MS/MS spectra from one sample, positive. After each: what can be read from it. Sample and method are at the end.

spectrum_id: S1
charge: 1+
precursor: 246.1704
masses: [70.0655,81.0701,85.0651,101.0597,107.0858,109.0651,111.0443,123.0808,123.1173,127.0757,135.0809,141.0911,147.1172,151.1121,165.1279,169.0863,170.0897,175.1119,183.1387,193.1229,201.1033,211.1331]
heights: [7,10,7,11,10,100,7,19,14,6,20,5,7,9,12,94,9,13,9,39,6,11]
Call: Ion C12H24NO4+, likely [M+NH4]+ of C12H20O4; structure open. Confidence 0.96. Observed at 177 s.
Fragment ions: m/z 81.0701 C6H9+; m/z 85.0651 C5H9O+; m/z 101.0597 C5H9O2+; m/z 107.0858 C8H11+; m/z 109.0651 C7H9O+; m/z 111.0443 C6H7O2+; m/z 123.0808 C8H11O+; m/z 123.1173 C9H15+; m/z 127.0757 C7H11O2+; m/z 135.0809 C9H11O+; m/z 141.0911 C8H13O2+; m/z 147.1172 C11H15+ loss of CH9NO4; m/z 151.1121 C10H15O+ loss of C2H9NO3; m/z 165.1279 C11H17O+ loss of CH7NO3; m/z 169.0863 C9H13O3+ loss of C3H11NO; m/z 175.1119 C12H15O+ loss of H9NO3; m/z 183.1387 C11H19O2+ loss of CH5NO2; m/z 193.1229 C12H17O2+ loss of 2 H2O + NH3; m/z 211.1331 C12H19O3+ loss of H2O + NH3

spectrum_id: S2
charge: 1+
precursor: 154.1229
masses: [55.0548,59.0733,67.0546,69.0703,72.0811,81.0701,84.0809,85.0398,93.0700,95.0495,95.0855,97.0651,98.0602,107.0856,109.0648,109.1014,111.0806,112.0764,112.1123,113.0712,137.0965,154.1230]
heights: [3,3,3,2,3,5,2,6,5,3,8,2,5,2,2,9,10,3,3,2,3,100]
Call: Composition C9H16NO+; not identified further. Confidence 1.00. Observed at 177 s.
Fragment ions: m/z 55.0548 C4H7+ loss of C5H9NO; m/z 67.0546 C5H7+ loss of C4H9NO; m/z 69.0703 C5H9+ loss of C4H7NO; m/z 72.0811 C4H10N+ loss of C5H6O; m/z 81.0701 C6H9+ loss of C3H7NO; m/z 84.0809 C5H10N+ loss of C4H6O; m/z 93.0700 C7H9+ loss of C2H7NO; m/z 95.0495 C6H7O+ loss of C3H9N; m/z 95.0855 C7H11+ loss of C2H5NO; m/z 97.0651 C6H9O+ loss of C3H7N; m/z 98.0602 C5H8NO+ loss of C4H8; m/z 107.0856 C8H11+ loss of CH5NO; m/z 109.0648 C7H9O+ loss of C2H7N; m/z 109.1014 C8H13+ loss of CH3NO; m/z 111.0806 C7H11O+ loss of C2H5N; m/z 112.0764 C6H10NO+ loss of C3H6; m/z 112.1123 C7H14N+ loss of C2H2O; m/z 137.0965 C9H13O+ loss of NH3; m/z 154.1230 C9H16NO+ (precursor)

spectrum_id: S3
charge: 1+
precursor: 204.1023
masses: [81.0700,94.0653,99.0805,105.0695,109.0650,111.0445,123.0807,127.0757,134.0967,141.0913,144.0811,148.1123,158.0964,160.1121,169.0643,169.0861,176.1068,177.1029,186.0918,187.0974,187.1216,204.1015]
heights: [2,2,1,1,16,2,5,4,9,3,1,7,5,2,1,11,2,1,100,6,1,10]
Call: Ion C12H14NO2+, likely [M+H]+ of C12H13NO2; structure open. Confidence 0.76. Observed at 178 s.
Fragment ions: m/z 109.0650 C7H9O+ loss of C5H5NO; m/z 123.0807 C8H11O+ loss of C4H3NO; m/z 134.0967 C9H12N+ loss of C3H2O2; m/z 148.1123 C10H14N+ loss of C2O2; m/z 158.0964 C11H12N+ loss of CH2O2; m/z 186.0918 C12H12NO+ loss of H2O; m/z 204.1015 C12H14NO2+ (precursor)
Possible structures for C12H13NO2 [M+H]+ (probability): 3-[(phenylamino)methylidene]pentane-2,4-dione, CC(=O)C(=CNc1ccccc1)C(C)=O: 25%; something else: 75%

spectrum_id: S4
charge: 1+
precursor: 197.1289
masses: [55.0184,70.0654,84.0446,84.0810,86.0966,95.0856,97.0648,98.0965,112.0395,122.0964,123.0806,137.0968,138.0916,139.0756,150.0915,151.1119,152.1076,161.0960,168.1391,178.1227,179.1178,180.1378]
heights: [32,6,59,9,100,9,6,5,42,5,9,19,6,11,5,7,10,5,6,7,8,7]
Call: Composition C10H17N2O2+; not identified further. Confidence 1.00. Observed at 179 s.
Fragment ions: m/z 55.0184 C3H3O+; m/z 70.0654 C4H8N+; m/z 84.0446 C4H6NO+; m/z 84.0810 C5H10N+; m/z 86.0966 C5H12N+; m/z 95.0856 C7H11+; m/z 97.0648 C6H9O+; m/z 98.0965 C6H12N+ loss of C4H5NO2; m/z 112.0395 C5H6NO2+ loss of C5H11N; m/z 122.0964 C8H12N+ loss of C2H5NO2; m/z 123.0806 C8H11O+ loss of C2H6N2O; m/z 137.0968 C9H13O+ loss of CH4N2O; m/z 138.0916 C8H12NO+ loss of C2H5NO; m/z 139.0756 C8H11O2+ loss of C2H6N2; m/z 150.0915 C9H12NO+ loss of CH5NO; m/z 152.1076 C9H14NO+ loss of CH3NO; m/z 179.1178 C10H15N2O+ loss of H2O

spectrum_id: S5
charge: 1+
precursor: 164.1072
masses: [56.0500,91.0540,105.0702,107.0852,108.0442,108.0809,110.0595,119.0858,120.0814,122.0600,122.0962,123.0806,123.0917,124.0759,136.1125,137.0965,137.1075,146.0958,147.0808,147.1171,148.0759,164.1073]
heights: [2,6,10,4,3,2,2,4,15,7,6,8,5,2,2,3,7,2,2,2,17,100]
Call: Composition C10H14NO+; not identified further. Confidence 1.00. Observed at 180 s.
Fragment ions: m/z 56.0500 C3H6N+; m/z 91.0540 C7H7+ loss of C3H7NO; m/z 105.0702 C8H9+ loss of C2H5NO; m/z 107.0852 C8H11+ loss of C2H3NO; m/z 108.0442 C6H6NO+ loss of C4H8; m/z 108.0809 C7H10N+ loss of C3H4O; m/z 110.0595 C6H8NO+ loss of C4H6; m/z 119.0858 C9H11+ loss of CH3NO; m/z 120.0814 C8H10N+ loss of C2H4O; m/z 122.0600 C7H8NO+ loss of C3H6; m/z 122.0962 C8H12N+ loss of C2H2O; m/z 123.0806 C8H11O+ loss of C2H3N; m/z 124.0759 C7H10NO+ loss of C3H4; m/z 136.1125 C9H14N+ loss of CO; m/z 137.0965 C9H13O+ loss of HCN; m/z 147.0808 C10H11O+ loss of NH3; m/z 148.0759 C9H10NO+ loss of CH4; m/z 164.1073 C10H14NO+ (precursor)

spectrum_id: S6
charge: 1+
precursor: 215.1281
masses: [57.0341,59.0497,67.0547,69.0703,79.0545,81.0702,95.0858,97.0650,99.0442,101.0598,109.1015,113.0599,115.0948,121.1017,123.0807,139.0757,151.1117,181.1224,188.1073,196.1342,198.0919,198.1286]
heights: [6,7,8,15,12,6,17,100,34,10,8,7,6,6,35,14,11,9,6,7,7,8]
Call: Ion C11H19O4+, likely [M+H]+ of C11H18O4; structure open. Confidence 0.92. Observed at 186 s.
Fragment ions: m/z 57.0341 C3H5O+; m/z 59.0497 C3H7O+; m/z 67.0547 C5H7+; m/z 69.0703 C5H9+; m/z 79.0545 C6H7+; m/z 81.0702 C6H9+; m/z 95.0858 C7H11+; m/z 97.0650 C6H9O+; m/z 99.0442 C5H7O2+; m/z 101.0598 C5H9O2+; m/z 109.1015 C8H13+; m/z 113.0599 C6H9O2+; m/z 121.1017 C9H13+ loss of C2H6O4; m/z 123.0807 C8H11O+ loss of C3H8O3; m/z 139.0757 C8H11O2+ loss of C3H8O2; m/z 151.1117 C10H15O+ loss of CH2O2 + H2O

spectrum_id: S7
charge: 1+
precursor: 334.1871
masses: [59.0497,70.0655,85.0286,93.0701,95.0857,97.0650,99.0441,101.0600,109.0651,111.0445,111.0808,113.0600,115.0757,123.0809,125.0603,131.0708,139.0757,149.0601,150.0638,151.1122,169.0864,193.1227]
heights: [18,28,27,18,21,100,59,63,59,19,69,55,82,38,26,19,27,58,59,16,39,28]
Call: Composition C15H28NO7+; not identified further. Confidence 0.98. Observed at 187 s.
Fragment ions: m/z 59.0497 C3H7O+; m/z 85.0286 C4H5O2+; m/z 93.0701 C7H9+; m/z 95.0857 C7H11+; m/z 97.0650 C6H9O+; m/z 99.0441 C5H7O2+; m/z 101.0600 C5H9O2+; m/z 109.0651 C7H9O+; m/z 111.0445 C6H7O2+; m/z 111.0808 C7H11O+; m/z 113.0600 C6H9O2+; m/z 115.0757 C6H11O2+; m/z 123.0809 C8H11O+; m/z 125.0603 C7H9O2+; m/z 131.0708 C6H11O3+; m/z 139.0757 C8H11O2+; m/z 149.0601 C9H9O2+; m/z 151.1122 C10H15O+; m/z 169.0864 C9H13O3+; m/z 193.1227 C12H17O2+

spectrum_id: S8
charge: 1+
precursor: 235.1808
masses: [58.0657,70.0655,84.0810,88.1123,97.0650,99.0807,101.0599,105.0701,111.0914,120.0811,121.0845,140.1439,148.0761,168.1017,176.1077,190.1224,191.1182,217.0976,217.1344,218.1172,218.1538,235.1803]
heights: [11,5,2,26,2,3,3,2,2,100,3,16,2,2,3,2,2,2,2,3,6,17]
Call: Ion C14H23N2O+, likely [M+H]+ of C14H22N2O; structure open. Likely class: Carboxylic acids and derivatives. Confidence 0.89. Observed at 189 s.
Fragment ions: m/z 58.0657 C3H8N+; m/z 70.0655 C4H8N+; m/z 88.1123 C5H14N+; m/z 120.0811 C8H10N+; m/z 140.1439 C9H18N+ loss of C5H5NO; m/z 218.1538 C14H20NO+ loss of NH3; m/z 235.1803 C14H23N2O+ (precursor)

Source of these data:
Source: Homo sapiens
Acquired on: Q Exactive
Method: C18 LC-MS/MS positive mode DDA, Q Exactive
Material: tooth crown (enamel and dentin)
Treatment: hydrogen peroxide bleaching
Study: phase 3 300 human teeth samples
